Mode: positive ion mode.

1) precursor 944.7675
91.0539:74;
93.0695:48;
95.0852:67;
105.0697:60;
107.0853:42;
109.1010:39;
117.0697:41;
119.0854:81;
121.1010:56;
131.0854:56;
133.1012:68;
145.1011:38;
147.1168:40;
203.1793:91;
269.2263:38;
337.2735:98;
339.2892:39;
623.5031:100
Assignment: [M+NH4]+ of TG 58:10, C61H98O6 (rule-based lipid annotation). Sum composition; the individual chains are not resolved. Eluted at 26.6 min.
Peaks:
  91.0539 = C7H7+
  93.0695 = C7H9+
  95.0852 = C7H11+
  105.0697 = C8H9+
  107.0853 = C8H11+
  109.1010 = C8H13+
  117.0697 = C9H9+
  119.0854 = C9H11+
  121.1010 = C9H13+
  131.0854 = C10H11+
  133.1012 = C10H13+
  145.1011 = C11H13+
  147.1168 = C11H15+
  203.1793 = C15H23+
  269.2263 = C20H29+
  337.2735 = C21H37O3+
  339.2892 = C21H39O3+
  623.5031 = C41H67O4+

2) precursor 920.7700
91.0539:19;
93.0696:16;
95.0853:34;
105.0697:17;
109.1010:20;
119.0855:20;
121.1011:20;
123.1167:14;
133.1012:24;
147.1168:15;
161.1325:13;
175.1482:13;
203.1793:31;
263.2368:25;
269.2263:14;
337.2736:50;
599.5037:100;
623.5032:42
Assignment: Level 3: TG 56:8 | C59H98O6 | [M+NH4]+. Sum composition; the individual chains are not resolved. Eluted at 26.7 min.
Peaks:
  91.0539 = C7H7+
  93.0696 = C7H9+
  95.0853 = C7H11+
  105.0697 = C8H9+
  109.1010 = C8H13+
  119.0855 = C9H11+
  121.1011 = C9H13+
  123.1167 = C9H15+
  133.1012 = C10H13+
  147.1168 = C11H15+
  161.1325 = C12H17+
  175.1482 = C13H19+
  203.1793 = C15H23+
  263.2368 = C18H31O+
  269.2263 = C20H29+
  337.2736 = C21H37O3+
  599.5037 = C39H67O4+
  623.5032 = C41H67O4+

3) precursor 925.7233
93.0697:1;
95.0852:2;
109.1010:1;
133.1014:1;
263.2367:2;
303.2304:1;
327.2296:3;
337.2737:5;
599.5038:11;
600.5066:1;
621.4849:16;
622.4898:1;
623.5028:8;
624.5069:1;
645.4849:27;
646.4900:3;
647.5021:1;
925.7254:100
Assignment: Likely formula C59H98O6 ([M+Na]+, ion C59H98NaO6+). Likely class: Glycerolipids. Eluted at 26.7 min.
Peaks:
  95.0852 = C7H11+
  109.1010 = C8H13+
  263.2367 = C18H31O+
  327.2296 = C20H32NaO2+
  337.2737 = C21H37O3+
  599.5038 = C39H67O4+
  925.7254 = C59H98NaO6+ precursor

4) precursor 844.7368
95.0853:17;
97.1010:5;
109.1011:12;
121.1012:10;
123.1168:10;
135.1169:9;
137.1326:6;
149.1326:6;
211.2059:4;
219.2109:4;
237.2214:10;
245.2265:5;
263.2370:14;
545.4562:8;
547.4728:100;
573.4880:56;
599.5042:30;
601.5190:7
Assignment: triacylglycerol; TG 50:4; C53H94O6; [M+NH4]+. Only the total of carbons and double bonds is known. Eluted at 26.7 min.
Peaks:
  95.0853 = C7H11+
  97.1010 = C7H13+
  109.1011 = C8H13+
  121.1012 = C9H13+
  123.1168 = C9H15+
  135.1169 = C10H15+
  137.1326 = C10H17+
  149.1326 = C11H17+
  211.2059 = C14H27O+
  219.2109 = C16H27+
  237.2214 = C16H29O+
  245.2265 = C18H29+
  263.2370 = C18H31O+
  545.4562 = C35H61O4+
  547.4728 = C35H63O4+
  573.4880 = C37H65O4+
  599.5042 = C39H67O4+
  601.5190 = C39H69O4+

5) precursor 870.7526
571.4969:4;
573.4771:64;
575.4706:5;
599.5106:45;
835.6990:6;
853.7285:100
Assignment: Ion formula C55H100NO6+; adduct and structure open. Likely class: Glycerolipids. Eluted at 26.7 min.
Peaks:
  573.4771 = C36H63NO4+•
  853.7285 = C55H97O6+ (NH3 lost)

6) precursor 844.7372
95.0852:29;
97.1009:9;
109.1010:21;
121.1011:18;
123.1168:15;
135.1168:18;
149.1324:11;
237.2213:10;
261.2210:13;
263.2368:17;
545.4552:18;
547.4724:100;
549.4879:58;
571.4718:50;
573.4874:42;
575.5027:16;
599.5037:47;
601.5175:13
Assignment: triacylglycerol; TG 50:4; C53H94O6; [M+NH4]+. Eluted at 26.8 min.
Peaks:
  95.0852 = C7H11+
  97.1009 = C7H13+
  109.1010 = C8H13+
  121.1011 = C9H13+
  123.1168 = C9H15+
  135.1168 = C10H15+
  149.1324 = C11H17+
  237.2213 = C16H29O+
  261.2210 = C18H29O+
  263.2368 = C18H31O+
  545.4552 = C35H61O4+
  547.4724 = C35H63O4+
  549.4879 = C35H65O4+
  571.4718 = C37H63O4+
  573.4874 = C37H65O4+
  575.5027 = C37H67O4+
  599.5037 = C39H67O4+
  601.5175 = C39H69O4+

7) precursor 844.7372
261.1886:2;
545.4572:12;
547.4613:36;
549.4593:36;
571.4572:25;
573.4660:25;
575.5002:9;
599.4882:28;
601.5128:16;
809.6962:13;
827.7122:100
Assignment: Ion formula C53H98NO6+; adduct and structure open. Likely class: Glycerolipids. Eluted at 26.9 min.
Peaks:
  545.4572 = C35H61O4+
  547.4613 = C34H61NO4+•
  571.4572 = C36H61NO4+•
  599.4882 = C38H65NO4+•
  827.7122 = C53H95O6+ (NH3 lost)

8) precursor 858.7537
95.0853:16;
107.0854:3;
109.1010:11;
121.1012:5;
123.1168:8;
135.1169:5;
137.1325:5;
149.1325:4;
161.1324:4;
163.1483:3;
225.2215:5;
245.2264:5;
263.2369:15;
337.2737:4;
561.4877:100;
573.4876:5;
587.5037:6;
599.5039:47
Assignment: [M+NH4]+ of TG 51:4, C54H96O6 (rule-based lipid annotation). Sum composition; the individual chains are not resolved. Eluted at 27.0 min.
Peaks:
  95.0853 = C7H11+
  109.1010 = C8H13+
  121.1012 = C9H13+
  123.1168 = C9H15+
  135.1169 = C10H15+
  137.1325 = C10H17+
  225.2215 = C15H29O+
  245.2264 = C18H29+
  263.2369 = C18H31O+
  561.4877 = C36H65O4+
  573.4876 = C37H65O4+
  587.5037 = C38H67O4+
  599.5039 = C39H67O4+

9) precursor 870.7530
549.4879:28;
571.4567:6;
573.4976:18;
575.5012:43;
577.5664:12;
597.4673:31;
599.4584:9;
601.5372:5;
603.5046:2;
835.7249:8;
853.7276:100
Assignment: Likely formula C55H96O6 ([M+NH4]+, ion C55H100NO6+). Likely class: Glycerolipids. Eluted at 27.0 min.
Peaks:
  549.4879 = C35H65O4+
  575.5012 = C37H67O4+
  853.7276 = C55H97O6+ (NH3 lost)

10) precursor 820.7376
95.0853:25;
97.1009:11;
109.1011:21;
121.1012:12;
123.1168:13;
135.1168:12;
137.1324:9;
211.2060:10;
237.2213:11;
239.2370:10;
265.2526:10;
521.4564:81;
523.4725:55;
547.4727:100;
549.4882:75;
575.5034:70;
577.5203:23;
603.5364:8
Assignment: [M+NH4]+ of TG 48:2, C51H94O6 (rule-based lipid annotation). Eluted at 27.2 min.
Peaks:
  95.0853 = C7H11+
  97.1009 = C7H13+
  109.1011 = C8H13+
  121.1012 = C9H13+
  123.1168 = C9H15+
  135.1168 = C10H15+
  137.1324 = C10H17+
  211.2060 = C14H27O+
  237.2213 = C16H29O+
  239.2370 = C16H31O+
  265.2526 = C18H33O+
  521.4564 = C33H61O4+
  523.4725 = C33H63O4+
  547.4727 = C35H63O4+
  549.4882 = C35H65O4+
  575.5034 = C37H67O4+
  577.5203 = C37H69O4+
  603.5364 = C39H71O4+

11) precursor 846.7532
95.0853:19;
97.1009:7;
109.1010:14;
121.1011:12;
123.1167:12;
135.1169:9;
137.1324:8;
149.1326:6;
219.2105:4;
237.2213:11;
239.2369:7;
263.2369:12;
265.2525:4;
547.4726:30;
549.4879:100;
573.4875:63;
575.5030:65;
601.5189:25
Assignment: [M+NH4]+ of TG 50:3, C53H96O6 (rule-based lipid annotation). Eluted at 27.2 min.
Peaks:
  95.0853 = C7H11+
  97.1009 = C7H13+
  109.1010 = C8H13+
  121.1011 = C9H13+
  123.1167 = C9H15+
  135.1169 = C10H15+
  137.1324 = C10H17+
  149.1326 = C11H17+
  219.2105 = C16H27+
  237.2213 = C16H29O+
  239.2369 = C16H31O+
  263.2369 = C18H31O+
  265.2525 = C18H33O+
  547.4726 = C35H63O4+
  549.4879 = C35H65O4+
  573.4875 = C37H65O4+
  575.5030 = C37H67O4+
  601.5189 = C39H69O4+

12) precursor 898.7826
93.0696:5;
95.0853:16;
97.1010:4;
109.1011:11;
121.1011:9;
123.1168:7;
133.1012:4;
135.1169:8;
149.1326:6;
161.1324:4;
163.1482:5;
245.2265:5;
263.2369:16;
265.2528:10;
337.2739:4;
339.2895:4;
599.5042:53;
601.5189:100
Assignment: Level 3: TG 54:5 | C57H100O6 | [M+NH4]+. Eluted at 27.3 min.
Peaks:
  93.0696 = C7H9+
  95.0853 = C7H11+
  97.1010 = C7H13+
  109.1011 = C8H13+
  121.1011 = C9H13+
  123.1168 = C9H15+
  135.1169 = C10H15+
  149.1326 = C11H17+
  163.1482 = C12H19+
  245.2265 = C18H29+
  263.2369 = C18H31O+
  265.2528 = C18H33O+
  337.2739 = C21H37O3+
  339.2895 = C21H39O3+
  599.5042 = C39H67O4+
  601.5189 = C39H69O4+

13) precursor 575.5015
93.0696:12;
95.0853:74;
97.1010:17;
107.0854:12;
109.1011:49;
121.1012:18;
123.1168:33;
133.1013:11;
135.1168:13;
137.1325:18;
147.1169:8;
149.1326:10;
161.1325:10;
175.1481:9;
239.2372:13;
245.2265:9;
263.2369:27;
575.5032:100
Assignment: Ion formula C37H67O4+; adduct and structure open. Likely class: Glycerolipids. Eluted at 27.3 min.
Peaks:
  93.0696 = C7H9+
  95.0853 = C7H11+
  97.1010 = C7H13+
  107.0854 = C8H11+
  109.1011 = C8H13+
  121.1012 = C9H13+
  123.1168 = C9H15+
  133.1013 = C10H13+
  135.1168 = C10H15+
  137.1325 = C10H17+
  147.1169 = C11H15+
  149.1326 = C11H17+
  161.1325 = C12H17+
  175.1481 = C13H19+
  239.2372 = C16H31O+
  245.2265 = C18H29+
  263.2369 = C18H31O+
  575.5032 = C37H67O4+ precursor

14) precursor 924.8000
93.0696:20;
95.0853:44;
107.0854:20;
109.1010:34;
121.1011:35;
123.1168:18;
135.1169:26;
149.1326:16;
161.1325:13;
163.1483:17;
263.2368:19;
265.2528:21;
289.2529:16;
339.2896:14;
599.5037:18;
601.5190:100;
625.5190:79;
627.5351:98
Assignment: Lipid: TG 56:6 (C59H102O6, [M+NH4]+). Only the total of carbons and double bonds is known. Eluted at 27.4 min.
Peaks:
  93.0696 = C7H9+
  95.0853 = C7H11+
  107.0854 = C8H11+
  109.1010 = C8H13+
  121.1011 = C9H13+
  123.1168 = C9H15+
  135.1169 = C10H15+
  149.1326 = C11H17+
  161.1325 = C12H17+
  163.1483 = C12H19+
  263.2368 = C18H31O+
  265.2528 = C18H33O+
  289.2529 = C20H33O+
  339.2896 = C21H39O3+
  599.5037 = C39H67O4+
  601.5190 = C39H69O4+
  625.5190 = C41H69O4+
  627.5351 = C41H71O4+

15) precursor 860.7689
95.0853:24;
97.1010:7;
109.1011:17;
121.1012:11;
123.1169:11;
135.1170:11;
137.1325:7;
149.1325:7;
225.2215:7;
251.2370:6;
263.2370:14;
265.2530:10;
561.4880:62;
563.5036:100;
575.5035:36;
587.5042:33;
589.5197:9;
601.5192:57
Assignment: [M+NH4]+ of TG 51:3, C54H98O6 (rule-based lipid annotation). Sum composition; the individual chains are not resolved. Eluted at 27.4 min.
Peaks:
  95.0853 = C7H11+
  97.1010 = C7H13+
  109.1011 = C8H13+
  121.1012 = C9H13+
  123.1169 = C9H15+
  135.1170 = C10H15+
  137.1325 = C10H17+
  149.1325 = C11H17+
  225.2215 = C15H29O+
  251.2370 = C17H31O+
  263.2370 = C18H31O+
  265.2530 = C18H33O+
  561.4880 = C36H65O4+
  563.5036 = C36H67O4+
  575.5035 = C37H67O4+
  587.5042 = C38H67O4+
  589.5197 = C38H69O4+
  601.5192 = C39H69O4+

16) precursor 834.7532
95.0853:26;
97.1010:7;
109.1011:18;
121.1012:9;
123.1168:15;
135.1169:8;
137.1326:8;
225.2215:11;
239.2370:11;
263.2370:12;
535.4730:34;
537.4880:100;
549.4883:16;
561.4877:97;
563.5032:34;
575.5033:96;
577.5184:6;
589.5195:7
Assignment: [M+NH4]+ of TG 49:2, C52H96O6 (rule-based lipid annotation). Eluted at 27.4 min.
Peaks:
  95.0853 = C7H11+
  97.1010 = C7H13+
  109.1011 = C8H13+
  121.1012 = C9H13+
  123.1168 = C9H15+
  135.1169 = C10H15+
  137.1326 = C10H17+
  225.2215 = C15H29O+
  239.2370 = C16H31O+
  263.2370 = C18H31O+
  535.4730 = C34H63O4+
  537.4880 = C34H65O4+
  549.4883 = C35H65O4+
  561.4877 = C36H65O4+
  563.5032 = C36H67O4+
  575.5033 = C37H67O4+
  577.5184 = C37H69O4+
  589.5195 = C38H69O4+

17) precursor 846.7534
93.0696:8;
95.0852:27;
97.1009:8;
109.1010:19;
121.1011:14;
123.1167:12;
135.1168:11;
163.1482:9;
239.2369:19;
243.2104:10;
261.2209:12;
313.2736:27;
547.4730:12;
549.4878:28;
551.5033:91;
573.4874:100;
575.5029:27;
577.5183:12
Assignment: [M+NH4]+ of TG 50:3, C53H96O6 (rule-based lipid annotation). Only the total of carbons and double bonds is known. Eluted at 27.5 min.
Peaks:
  93.0696 = C7H9+
  95.0852 = C7H11+
  97.1009 = C7H13+
  109.1010 = C8H13+
  121.1011 = C9H13+
  123.1167 = C9H15+
  135.1168 = C10H15+
  163.1482 = C12H19+
  239.2369 = C16H31O+
  243.2104 = C18H27+
  261.2209 = C18H29O+
  313.2736 = C19H37O3+
  547.4730 = C35H63O4+
  549.4878 = C35H65O4+
  551.5033 = C35H67O4+
  573.4874 = C37H65O4+
  575.5029 = C37H67O4+
  577.5183 = C37H69O4+

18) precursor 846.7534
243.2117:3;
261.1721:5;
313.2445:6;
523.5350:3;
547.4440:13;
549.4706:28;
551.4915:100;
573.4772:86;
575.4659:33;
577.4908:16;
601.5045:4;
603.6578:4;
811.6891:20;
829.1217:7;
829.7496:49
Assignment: Ion formula C53H100NO6+; adduct and structure open. Likely class: Glycerolipids. Eluted at 27.5 min.
Peaks:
  573.4772 = C36H63NO4+•
  575.4659 = C36H63O5+
  829.7496 = C53H99NO5+•

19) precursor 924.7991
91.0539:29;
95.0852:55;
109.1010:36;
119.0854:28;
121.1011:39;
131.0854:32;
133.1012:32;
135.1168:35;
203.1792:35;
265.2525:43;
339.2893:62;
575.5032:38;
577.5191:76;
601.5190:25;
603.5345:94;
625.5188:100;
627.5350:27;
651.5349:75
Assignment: Level 3: TG 56:6 | C59H102O6 | [M+NH4]+. Sum composition; the individual chains are not resolved. Eluted at 27.5 min.
Peaks:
  91.0539 = C7H7+
  95.0852 = C7H11+
  109.1010 = C8H13+
  119.0854 = C9H11+
  121.1011 = C9H13+
  131.0854 = C10H11+
  133.1012 = C10H13+
  135.1168 = C10H15+
  203.1792 = C15H23+
  265.2525 = C18H33O+
  339.2893 = C21H39O3+
  575.5032 = C37H67O4+
  577.5191 = C37H69O4+
  601.5190 = C39H69O4+
  603.5345 = C39H71O4+
  625.5188 = C41H69O4+
  627.5350 = C41H71O4+
  651.5349 = C43H71O4+

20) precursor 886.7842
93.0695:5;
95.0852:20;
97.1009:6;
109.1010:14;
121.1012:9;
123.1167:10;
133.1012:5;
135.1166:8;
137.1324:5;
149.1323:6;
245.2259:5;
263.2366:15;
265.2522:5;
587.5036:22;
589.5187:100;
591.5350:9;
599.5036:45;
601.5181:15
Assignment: Level 3: TG 53:4 | C56H100O6 | [M+NH4]+. Sum composition; the individual chains are not resolved. Eluted at 27.6 min.
Peaks:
  93.0695 = C7H9+
  95.0852 = C7H11+
  97.1009 = C7H13+
  109.1010 = C8H13+
  121.1012 = C9H13+
  123.1167 = C9H15+
  133.1012 = C10H13+
  135.1166 = C10H15+
  137.1324 = C10H17+
  149.1323 = C11H17+
  245.2259 = C18H29+
  263.2366 = C18H31O+
  265.2522 = C18H33O+
  587.5036 = C38H67O4+
  589.5187 = C38H69O4+
  591.5350 = C38H71O4+
  599.5036 = C39H67O4+
  601.5181 = C39H69O4+

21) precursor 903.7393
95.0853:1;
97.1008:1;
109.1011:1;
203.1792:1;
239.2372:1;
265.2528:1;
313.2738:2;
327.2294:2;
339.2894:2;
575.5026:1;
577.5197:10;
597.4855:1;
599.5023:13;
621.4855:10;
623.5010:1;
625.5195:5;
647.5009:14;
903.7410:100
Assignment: Likely formula C57H100O6 ([M+Na]+, ion C57H100NaO6+). Likely class: Glycerolipids. Eluted at 27.6 min.
Peaks:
  95.0853 = C7H11+
  109.1011 = C8H13+
  203.1792 = C15H23+
  239.2372 = C16H31O+
  265.2528 = C18H33O+
  313.2738 = C19H37O3+
  327.2294 = C20H32NaO2+
  339.2894 = C21H39O3+
  577.5197 = C37H69O4+
  625.5195 = C41H69O4+
  647.5009 = C41H68NaO4+
  903.7410 = C57H100NaO6+ precursor

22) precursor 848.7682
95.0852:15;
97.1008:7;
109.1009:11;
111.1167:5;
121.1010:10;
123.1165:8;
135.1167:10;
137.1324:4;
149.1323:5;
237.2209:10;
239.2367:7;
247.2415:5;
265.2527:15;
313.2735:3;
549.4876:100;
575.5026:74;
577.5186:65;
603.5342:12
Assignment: [M+NH4]+ of TG 50:2, C53H98O6 (rule-based lipid annotation). Sum composition; the individual chains are not resolved. Eluted at 27.6 min.
Peaks:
  95.0852 = C7H11+
  97.1008 = C7H13+
  109.1009 = C8H13+
  111.1167 = C8H15+
  121.1010 = C9H13+
  123.1165 = C9H15+
  135.1167 = C10H15+
  149.1323 = C11H17+
  237.2209 = C16H29O+
  239.2367 = C16H31O+
  247.2415 = C18H31+
  265.2527 = C18H33O+
  549.4876 = C35H65O4+
  575.5026 = C37H67O4+
  577.5186 = C37H69O4+
  603.5342 = C39H71O4+

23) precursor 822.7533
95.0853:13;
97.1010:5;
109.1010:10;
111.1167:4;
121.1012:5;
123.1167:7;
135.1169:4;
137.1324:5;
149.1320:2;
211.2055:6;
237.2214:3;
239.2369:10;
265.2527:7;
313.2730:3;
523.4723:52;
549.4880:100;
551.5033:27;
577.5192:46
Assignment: [M+NH4]+ of TG 48:1, C51H96O6 (rule-based lipid annotation). Eluted at 27.7 min.
Peaks:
  95.0853 = C7H11+
  97.1010 = C7H13+
  109.1010 = C8H13+
  121.1012 = C9H13+
  123.1167 = C9H15+
  135.1169 = C10H15+
  137.1324 = C10H17+
  211.2055 = C14H27O+
  239.2369 = C16H31O+
  265.2527 = C18H33O+
  523.4723 = C33H63O4+
  549.4880 = C35H65O4+
  551.5033 = C35H67O4+
  577.5192 = C37H69O4+

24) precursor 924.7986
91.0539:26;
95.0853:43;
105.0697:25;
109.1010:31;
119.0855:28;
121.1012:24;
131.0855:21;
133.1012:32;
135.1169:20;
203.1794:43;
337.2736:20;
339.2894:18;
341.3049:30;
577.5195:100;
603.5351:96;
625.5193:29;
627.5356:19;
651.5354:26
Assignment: [M+NH4]+ of TG 56:6, C59H102O6 (rule-based lipid annotation). Eluted at 27.7 min.
Peaks:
  91.0539 = C7H7+
  95.0853 = C7H11+
  105.0697 = C8H9+
  109.1010 = C8H13+
  119.0855 = C9H11+
  121.1012 = C9H13+
  131.0855 = C10H11+
  133.1012 = C10H13+
  135.1169 = C10H15+
  203.1794 = C15H23+
  337.2736 = C21H37O3+
  339.2894 = C21H39O3+
  341.3049 = C21H41O3+
  577.5195 = C37H69O4+
  603.5351 = C39H71O4+
  625.5193 = C41H69O4+
  627.5356 = C41H71O4+
  651.5354 = C43H71O4+

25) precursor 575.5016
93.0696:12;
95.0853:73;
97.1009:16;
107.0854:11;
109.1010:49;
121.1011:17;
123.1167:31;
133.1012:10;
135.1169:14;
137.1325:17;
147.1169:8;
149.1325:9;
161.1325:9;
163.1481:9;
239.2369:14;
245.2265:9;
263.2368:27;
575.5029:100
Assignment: Ion formula C37H67O4+; adduct and structure open. Likely class: Glycerolipids. Eluted at 27.7 min.
Peaks:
  93.0696 = C7H9+
  95.0853 = C7H11+
  97.1009 = C7H13+
  107.0854 = C8H11+
  109.1010 = C8H13+
  121.1011 = C9H13+
  123.1167 = C9H15+
  133.1012 = C10H13+
  135.1169 = C10H15+
  137.1325 = C10H17+
  147.1169 = C11H15+
  149.1325 = C11H17+
  161.1325 = C12H17+
  163.1481 = C12H19+
  239.2369 = C16H31O+
  245.2265 = C18H29+
  263.2368 = C18H31O+
  575.5029 = C37H67O4+ precursor

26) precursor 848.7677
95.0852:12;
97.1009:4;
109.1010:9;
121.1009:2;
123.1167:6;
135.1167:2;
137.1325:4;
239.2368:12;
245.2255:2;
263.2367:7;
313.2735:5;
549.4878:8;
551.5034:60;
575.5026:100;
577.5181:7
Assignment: Lipid: TG 50:2 (C53H98O6, [M+NH4]+). Only the total of carbons and double bonds is known. Eluted at 27.8 min.
Peaks:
  95.0852 = C7H11+
  97.1009 = C7H13+
  109.1010 = C8H13+
  123.1167 = C9H15+
  137.1325 = C10H17+
  239.2368 = C16H31O+
  263.2367 = C18H31O+
  313.2735 = C19H37O3+
  549.4878 = C35H65O4+
  551.5034 = C35H67O4+
  575.5026 = C37H67O4+
  577.5181 = C37H69O4+

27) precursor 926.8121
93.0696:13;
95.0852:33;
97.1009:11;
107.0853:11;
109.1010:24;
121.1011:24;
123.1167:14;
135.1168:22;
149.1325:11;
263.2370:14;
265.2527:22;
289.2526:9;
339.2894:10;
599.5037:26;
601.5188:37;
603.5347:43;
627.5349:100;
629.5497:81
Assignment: Lipid: TG 56:5 (C59H104O6, [M+NH4]+). Sum composition; the individual chains are not resolved. Eluted at 27.8 min.
Peaks:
  93.0696 = C7H9+
  95.0852 = C7H11+
  97.1009 = C7H13+
  107.0853 = C8H11+
  109.1010 = C8H13+
  121.1011 = C9H13+
  123.1167 = C9H15+
  135.1168 = C10H15+
  149.1325 = C11H17+
  263.2370 = C18H31O+
  265.2527 = C18H33O+
  289.2526 = C20H33O+
  339.2894 = C21H39O3+
  599.5037 = C39H67O4+
  601.5188 = C39H69O4+
  603.5347 = C39H71O4+
  627.5349 = C41H71O4+
  629.5497 = C41H73O4+

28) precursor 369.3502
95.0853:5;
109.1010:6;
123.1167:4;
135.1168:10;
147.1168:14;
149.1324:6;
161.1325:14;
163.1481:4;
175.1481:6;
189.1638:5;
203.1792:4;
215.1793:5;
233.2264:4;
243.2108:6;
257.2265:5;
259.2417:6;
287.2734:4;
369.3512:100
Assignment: Ion formula C27H45+; adduct and structure open. Likely class: Steroids and steroid derivatives. Eluted at 27.8 min.
Peaks:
  95.0853 = C7H11+
  109.1010 = C8H13+
  123.1167 = C9H15+
  135.1168 = C10H15+
  147.1168 = C11H15+
  149.1324 = C11H17+
  161.1325 = C12H17+
  163.1481 = C12H19+
  175.1481 = C13H19+
  189.1638 = C14H21+
  203.1792 = C15H23+
  215.1793 = C16H23+
  233.2264 = C17H29+
  243.2108 = C18H27+
  257.2265 = C19H29+
  259.2417 = C19H31+
  287.2734 = C21H35+ (C6H10 lost)
  369.3512 = C27H45+ precursor

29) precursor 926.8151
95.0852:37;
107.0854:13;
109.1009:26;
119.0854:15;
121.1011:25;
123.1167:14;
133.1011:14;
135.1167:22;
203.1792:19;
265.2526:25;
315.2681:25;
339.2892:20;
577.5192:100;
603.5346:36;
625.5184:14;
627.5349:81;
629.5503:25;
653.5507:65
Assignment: triacylglycerol; TG 56:5; C59H104O6; [M+NH4]+. Eluted at 27.9 min.
Peaks:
  95.0852 = C7H11+
  107.0854 = C8H11+
  109.1009 = C8H13+
  119.0854 = C9H11+
  121.1011 = C9H13+
  123.1167 = C9H15+
  133.1011 = C10H13+
  135.1167 = C10H15+
  203.1792 = C15H23+
  265.2526 = C18H33O+
  315.2681 = C22H35O+
  339.2892 = C21H39O3+
  577.5192 = C37H69O4+
  603.5346 = C39H71O4+
  625.5184 = C41H69O4+
  627.5349 = C41H71O4+
  629.5503 = C41H73O4+
  653.5507 = C43H73O4+

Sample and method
Organism: Homo sapiens
Mass spectrometer: LTQ Velos ETD
Material: blood plasma
Clinical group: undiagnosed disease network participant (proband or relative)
Method: LC-MS/MS lipidomics positive mode
Project: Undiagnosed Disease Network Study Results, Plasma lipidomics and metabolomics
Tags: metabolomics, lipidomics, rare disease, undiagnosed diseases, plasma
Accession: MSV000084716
